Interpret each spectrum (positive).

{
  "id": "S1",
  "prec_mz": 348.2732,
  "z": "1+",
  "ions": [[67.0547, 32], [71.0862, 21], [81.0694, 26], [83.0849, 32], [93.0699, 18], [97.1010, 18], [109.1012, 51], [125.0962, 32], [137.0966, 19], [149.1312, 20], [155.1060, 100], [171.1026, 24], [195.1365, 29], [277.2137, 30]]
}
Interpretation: Tentative composition C18H38NO5+. Class: Fatty Acyls. (p = 0.84).
Peak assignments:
277.2137 C18H29O2+
171.1026 C9H15O3+
155.1060 C9H15O2+
149.1312 C11H17+
137.0966 C9H13O+
125.0962 C8H13O+
109.1012 C8H13+
97.1010 C7H13+
93.0699 C7H9+
83.0849 C6H11+
81.0694 C6H9+
71.0862 C5H11+
67.0547 C5H7+

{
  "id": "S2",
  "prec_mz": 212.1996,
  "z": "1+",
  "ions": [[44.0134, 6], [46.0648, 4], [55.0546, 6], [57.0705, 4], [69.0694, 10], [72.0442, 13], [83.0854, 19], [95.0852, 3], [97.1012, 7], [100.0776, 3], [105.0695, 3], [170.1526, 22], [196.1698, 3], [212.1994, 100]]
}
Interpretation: Putatively N-Ethyl-4-menthane-3-carboxamide (C13H25NO, [M+H]+): CCNC(=O)C1CC(C)CCC1C(C)C. Compound class: Prenol lipids.
Peak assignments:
212.1994 precursor
170.1526 C10H20NO+
97.1012 C7H13+
95.0852 C7H11+
83.0854 C6H11+
72.0442 C3H6NO+
69.0694 C5H9+
57.0705 C4H9+
55.0546 C4H7+
46.0648 C2H8N+
44.0134 CH2NO+

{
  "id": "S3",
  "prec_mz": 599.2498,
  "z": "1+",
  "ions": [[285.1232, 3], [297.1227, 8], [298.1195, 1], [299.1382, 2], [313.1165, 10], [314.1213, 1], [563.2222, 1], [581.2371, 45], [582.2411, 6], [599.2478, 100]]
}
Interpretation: Likely formula C33H34N4O7 ([M+H]+, ion C33H35N4O7+). Class: Tetrapyrroles and derivatives. (p = 0.90).
Peak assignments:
599.2478 precursor
581.2371 C33H33N4O6+
299.1382 C17H19N2O3+
297.1227 C17H17N2O3+
285.1232 C16H17N2O3+

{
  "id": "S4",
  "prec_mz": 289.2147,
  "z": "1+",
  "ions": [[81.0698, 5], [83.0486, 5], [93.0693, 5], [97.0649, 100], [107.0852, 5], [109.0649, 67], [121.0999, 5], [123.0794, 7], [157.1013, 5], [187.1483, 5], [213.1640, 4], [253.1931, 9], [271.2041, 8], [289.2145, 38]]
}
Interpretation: Putatively Testosterone (C19H28O2, [M+H]+): CC12CCC(=O)C=C1CCC1C2CCC2(C)C(O)CCC12. Belongs to Steroids and steroid derivatives.
Peak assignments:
289.2145 precursor
271.2041 C19H27O+
253.1931 C19H25+
213.1640 C16H21+
187.1483 C14H19+
157.1013 C12H13+
123.0794 C8H11O+
121.0999 C9H13+
109.0649 C7H9O+
107.0852 C8H11+
97.0649 C6H9O+
93.0693 C7H9+
83.0486 C5H7O+
81.0698 C6H9+

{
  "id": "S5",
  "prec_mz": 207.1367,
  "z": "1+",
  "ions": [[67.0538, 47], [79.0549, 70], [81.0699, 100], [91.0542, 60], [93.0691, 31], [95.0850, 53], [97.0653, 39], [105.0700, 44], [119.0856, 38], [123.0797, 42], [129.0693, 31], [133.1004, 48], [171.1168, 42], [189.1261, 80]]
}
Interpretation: The ion is C13H19O2+. (p = 0.99).
Peak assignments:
189.1261 C13H17O+
171.1168 C13H15+
133.1004 C10H13+
129.0693 C10H9+
123.0797 C8H11O+
119.0856 C9H11+
105.0700 C8H9+
97.0653 C6H9O+
95.0850 C7H11+
93.0691 C7H9+
91.0542 C7H7+
81.0699 C6H9+
79.0549 C6H7+
67.0538 C5H7+

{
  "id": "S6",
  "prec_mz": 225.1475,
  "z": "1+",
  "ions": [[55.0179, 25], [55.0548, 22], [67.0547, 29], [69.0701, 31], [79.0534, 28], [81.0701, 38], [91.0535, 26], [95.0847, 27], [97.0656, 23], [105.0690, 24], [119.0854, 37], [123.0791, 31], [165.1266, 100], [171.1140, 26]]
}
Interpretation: Likely formula C13H20O3 ([M+H]+, ion C13H21O3+). (p = 0.82).
Peak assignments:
165.1266 C11H17O+
123.0791 C8H11O+
119.0854 C9H11+
105.0690 C8H9+
97.0656 C6H9O+
95.0847 C7H11+
91.0535 C7H7+
81.0701 C6H9+
79.0534 C6H7+
69.0701 C5H9+
67.0547 C5H7+
55.0548 C4H7+
55.0179 C3H3O+
Possible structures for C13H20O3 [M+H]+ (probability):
7% 2-[(1R,2R)-2-[(Z)-hex-2-enyl]-3-oxocyclopentyl]acetic acid, CCCC=CCC1C(=O)CCC1CC(=O)O
5% 3-(3-methyl-5-pentylfuran-2-yl)propanoic acid, CCCCCc1cc(C)c(CCC(=O)O)o1
4% Methyl jasmonate, CCC=CCC1C(=O)CCC1CC(=O)OC
84% not listed

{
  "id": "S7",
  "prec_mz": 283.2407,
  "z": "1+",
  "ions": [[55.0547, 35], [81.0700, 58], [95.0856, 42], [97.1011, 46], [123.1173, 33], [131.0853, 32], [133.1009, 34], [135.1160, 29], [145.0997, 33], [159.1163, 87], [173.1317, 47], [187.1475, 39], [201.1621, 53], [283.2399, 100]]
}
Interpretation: The ion is C21H31+. (p = 0.95).
Peak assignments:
283.2399 precursor
201.1621 C15H21+
187.1475 C14H19+
173.1317 C13H17+
159.1163 C12H15+
145.0997 C11H13+
135.1160 C10H15+
133.1009 C10H13+
131.0853 C10H11+
123.1173 C9H15+
97.1011 C7H13+
95.0856 C7H11+
81.0700 C6H9+
55.0547 C4H7+
Possible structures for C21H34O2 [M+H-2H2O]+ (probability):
15% C=CC1CCC2C3C(O)CC4CC(O)CCC4(C)C3CCC12C
9% C=CC1CCC2C3CCC4CC(O)CCC4(C)C3CC(O)C12C
76% not listed

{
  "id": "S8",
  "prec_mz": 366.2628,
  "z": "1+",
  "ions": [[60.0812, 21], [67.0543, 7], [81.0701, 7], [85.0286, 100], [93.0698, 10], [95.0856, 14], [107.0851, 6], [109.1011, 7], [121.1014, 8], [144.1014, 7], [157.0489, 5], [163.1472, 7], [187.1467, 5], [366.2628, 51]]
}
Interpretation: Level 3: CAR 14:3 | C21H35NO4 | [M+H]+.
Peak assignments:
366.2628 precursor
187.1467 C14H19+
163.1472 C12H19+
157.0489 C7H9O4+
144.1014 C7H14NO2+
121.1014 C9H13+
109.1011 C8H13+
107.0851 C8H11+
95.0856 C7H11+
93.0698 C7H9+
85.0286 C4H5O2+
81.0701 C6H9+
67.0543 C5H7+
60.0812 C3H10N+

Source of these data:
Sample origin: Homo sapiens
Instrument: 6545 Q-TOF LC/MS
Title: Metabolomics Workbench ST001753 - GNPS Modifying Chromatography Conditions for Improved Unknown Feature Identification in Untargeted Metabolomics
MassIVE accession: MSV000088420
